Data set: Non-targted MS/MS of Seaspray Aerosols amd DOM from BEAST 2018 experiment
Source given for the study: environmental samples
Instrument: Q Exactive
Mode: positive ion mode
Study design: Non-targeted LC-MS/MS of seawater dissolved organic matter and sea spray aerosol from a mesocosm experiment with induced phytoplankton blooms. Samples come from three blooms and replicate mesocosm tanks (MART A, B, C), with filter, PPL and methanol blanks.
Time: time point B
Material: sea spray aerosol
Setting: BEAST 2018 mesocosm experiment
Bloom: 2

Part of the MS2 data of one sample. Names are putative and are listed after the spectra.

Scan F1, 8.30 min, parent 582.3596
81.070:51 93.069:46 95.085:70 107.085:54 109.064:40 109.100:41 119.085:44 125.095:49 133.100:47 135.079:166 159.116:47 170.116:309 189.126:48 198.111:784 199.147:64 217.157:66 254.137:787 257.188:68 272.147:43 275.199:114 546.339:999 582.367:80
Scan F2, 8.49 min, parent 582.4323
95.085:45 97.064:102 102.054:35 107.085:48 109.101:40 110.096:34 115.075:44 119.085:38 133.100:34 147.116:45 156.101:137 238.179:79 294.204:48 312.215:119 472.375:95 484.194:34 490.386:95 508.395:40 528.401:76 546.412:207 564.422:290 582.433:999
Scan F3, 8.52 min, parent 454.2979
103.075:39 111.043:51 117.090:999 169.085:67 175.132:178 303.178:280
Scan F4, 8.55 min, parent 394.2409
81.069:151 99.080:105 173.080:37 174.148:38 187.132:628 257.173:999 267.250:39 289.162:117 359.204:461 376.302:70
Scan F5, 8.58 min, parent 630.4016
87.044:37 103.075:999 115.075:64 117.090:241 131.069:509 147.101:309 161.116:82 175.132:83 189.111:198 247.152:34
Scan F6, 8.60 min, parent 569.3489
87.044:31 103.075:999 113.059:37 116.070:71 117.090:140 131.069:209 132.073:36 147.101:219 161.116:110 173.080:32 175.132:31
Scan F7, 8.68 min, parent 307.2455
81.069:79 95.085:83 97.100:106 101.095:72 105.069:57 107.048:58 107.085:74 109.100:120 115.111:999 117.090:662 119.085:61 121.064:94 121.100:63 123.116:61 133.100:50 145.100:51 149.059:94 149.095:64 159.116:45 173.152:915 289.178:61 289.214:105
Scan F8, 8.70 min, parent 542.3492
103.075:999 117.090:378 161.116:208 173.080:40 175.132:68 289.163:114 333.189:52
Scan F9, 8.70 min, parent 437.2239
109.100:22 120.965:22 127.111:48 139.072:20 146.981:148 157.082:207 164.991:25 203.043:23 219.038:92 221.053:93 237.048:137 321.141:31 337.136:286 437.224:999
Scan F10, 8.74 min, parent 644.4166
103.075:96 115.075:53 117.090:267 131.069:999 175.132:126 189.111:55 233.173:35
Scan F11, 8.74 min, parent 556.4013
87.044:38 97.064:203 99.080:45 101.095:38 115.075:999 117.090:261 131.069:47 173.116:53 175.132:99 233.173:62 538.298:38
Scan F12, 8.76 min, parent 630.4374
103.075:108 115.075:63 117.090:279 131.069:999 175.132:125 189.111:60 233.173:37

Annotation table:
F1 (582.3596): The ion is C31H52NO9+.
Peaks:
  81.070 C6H9+
  93.069 C7H9+
  95.085 C7H11+
  107.085 C8H11+
  109.064 C7H9O+
  109.100 C8H13+
  119.085 C9H11+
  125.095 C8H13O+
  133.100 C10H13+
  135.079 C9H11O+
  159.116 C12H15+
  170.116 C9H16NO2+
  189.126 C13H17O+
  198.111 C10H16NO3+
  199.147 C15H19+
  217.157 C15H21O+
  254.137 C13H20NO4+
  257.188 C18H25O+
  272.147 C13H22NO5+
  275.199 C18H27O2+
  546.339 C31H48NO7+ (2 H2O lost)
F2 (582.4323): The ion is C33H60NO7+.
Peaks:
  95.085 C7H11+
  97.064 C6H9O+
  102.054 C4H8NO2+
  107.085 C8H11+
  109.101 C8H13+
  110.096 C7H12N+
  115.075 C6H11O2+
  119.085 C9H11+
  133.100 C10H13+
  147.116 C11H15+
  156.101 C8H14NO2+
  238.179 C14H24NO2+
  294.204 C17H28NO3+
  312.215 C17H30NO4+
  472.375 C30H50NO3+
  490.386 C30H52NO4+ (C3H8O3 lost)
  508.395 C30H54NO5+ (C3H6O2 lost)
  528.401 C33H54NO4+ (3 H2O lost)
  546.412 C33H56NO5+ (2 H2O lost)
  564.422 C33H58NO6+ (H2O lost)
  582.433 C33H60NO7+ precursor
F3 (454.2979): Ion C21H44NO9+, likely [M+NH4]+ of C21H40O9; structure open.
Peaks:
  111.043 C6H7O2+
  117.090 C6H13O2+
  169.085 C9H13O3+
  175.132 C9H19O3+
F4 (394.2409): Ion C18H36NO8+, likely [M+NH4]+ of C18H32O8; structure open. Likely class: Fatty Acyls.
Peaks:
  81.069 C6H9+
  99.080 C6H11O+
  187.132 C10H19O3+
  257.173 C14H25O4+
  289.162 C14H25O6+
  359.204 C18H31O7+ (H2O + NH3 lost)
F5 (630.4016): Ion C29H60NO13+, likely [M+NH4]+ of C29H56O13; structure open.
Peaks:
  103.075 C5H11O2+
  115.075 C6H11O2+
  117.090 C6H13O2+
  131.069 C6H11O3+
  147.101 C7H15O3+
  161.116 C8H17O3+
  175.132 C9H19O3+
  189.111 C9H17O4+
F6 (569.3489): The ion is C27H53O12+. This ion alone may not settle the call.
Peaks:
  103.075 C5H11O2+
  117.090 C6H13O2+
  131.069 C6H11O3+
  147.101 C7H15O3+
  161.116 C8H17O3+
F7 (307.2455): Ion C16H35O5+, likely [M+H]+ of C16H34O5; structure open. Likely class: Organooxygen compounds.
Peaks:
  81.069 C6H9+
  95.085 C7H11+
  97.100 C7H13+
  101.095 C6H13O+
  105.069 C8H9+
  107.048 C7H7O+
  107.085 C8H11+
  109.100 C8H13+
  115.111 C7H15O+
  117.090 C6H13O2+
  119.085 C9H11+
  121.064 C8H9O+
  121.100 C9H13+
  123.116 C9H15+
  133.100 C10H13+
  145.100 C11H13+
  149.095 C10H13O+
  159.116 C12H15+
  173.152 C10H21O2+
F8 (542.3492): Ion C25H52NO11+, likely [M+NH4]+ of C25H48O11; structure open.
Peaks:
  103.075 C5H11O2+
  117.090 C6H13O2+
  161.116 C8H17O3+
  173.080 C8H13O4+
  175.132 C9H19O3+
  289.163 C14H25O6+
F9 (437.2239): Ion C18H39NaO8P+, likely [M+Na]+ of C18H39O8P; structure open. Likely class: Organic phosphoric acids and derivatives.
Peaks:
  109.100 C8H13+
  127.111 C8H15O+
  139.072 C6H12NaO2+
  146.981 C2H5NaO4P+
  157.082 C6H14NaO3+
  164.991 C2H7NaO5P+
  203.043 C6H13NaO4P+
  219.038 C6H13NaO5P+
  221.053 C6H15NaO5P+
  237.048 C6H15NaO6P+
  321.141 C12H27NaO6P+
  337.136 C12H27NaO7P+
  437.224 C18H39NaO8P+ precursor
Ranked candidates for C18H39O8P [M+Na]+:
  bis(2-butoxyethyl) 2-(4-hydroxybutoxy)ethyl phosphate, CCCCOCCOP(=O)(OCCOCCCC)OCCOCCCCO: 35%
  bis(2-butoxyethyl) 2-(3-hydroxybutoxy)ethyl phosphate, CCCCOCCOP(=O)(OCCOCCCC)OCCOCCC(C)O: 25%
  bis(2-butoxyethyl) 2-(2-hydroxybutoxy)ethyl phosphate, CCCCOCCOP(=O)(OCCOCCCC)OCCOCC(O)CC (in silico): 4%
  none of these: 36%
F10 (644.4166): Ion C30H62NO13+, likely [M+NH4]+ of C30H58O13; structure open. Likely class: Carboxylic acids and derivatives.
Peaks:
  103.075 C5H11O2+
  115.075 C6H11O2+
  117.090 C6H13O2+
  131.069 C6H11O3+
  175.132 C9H19O3+
  189.111 C9H17O4+
F11 (556.4013): Ion C27H58NO10+, likely [M+NH4]+ of C27H54O10; structure open.
Peaks:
  97.064 C6H9O+
  99.080 C6H11O+
  115.075 C6H11O2+
  117.090 C6H13O2+
  131.069 C6H11O3+
  173.116 C9H17O3+
  175.132 C9H19O3+
  233.173 C12H25O4+
F12 (630.4374): Ion C30H64NO12+, likely [M+NH4]+ of C30H60O12; structure open.
Peaks:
  103.075 C5H11O2+
  115.075 C6H11O2+
  117.090 C6H13O2+
  131.069 C6H11O3+
  175.132 C9H19O3+
  189.111 C9H17O4+
Ranked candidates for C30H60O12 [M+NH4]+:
  CC(O)COC(C)COC(C)COC(C)COC(C)COC(C)COC(C)COC(C)COC(C)COC(C)C(=O)O (in silico): 9%
  CC(O)COC(C)COC(C)COC(C)COC(C)COC(C)COC(C)COC(C)COC(C)COCCC(=O)O: 6%
  none of these: 85%
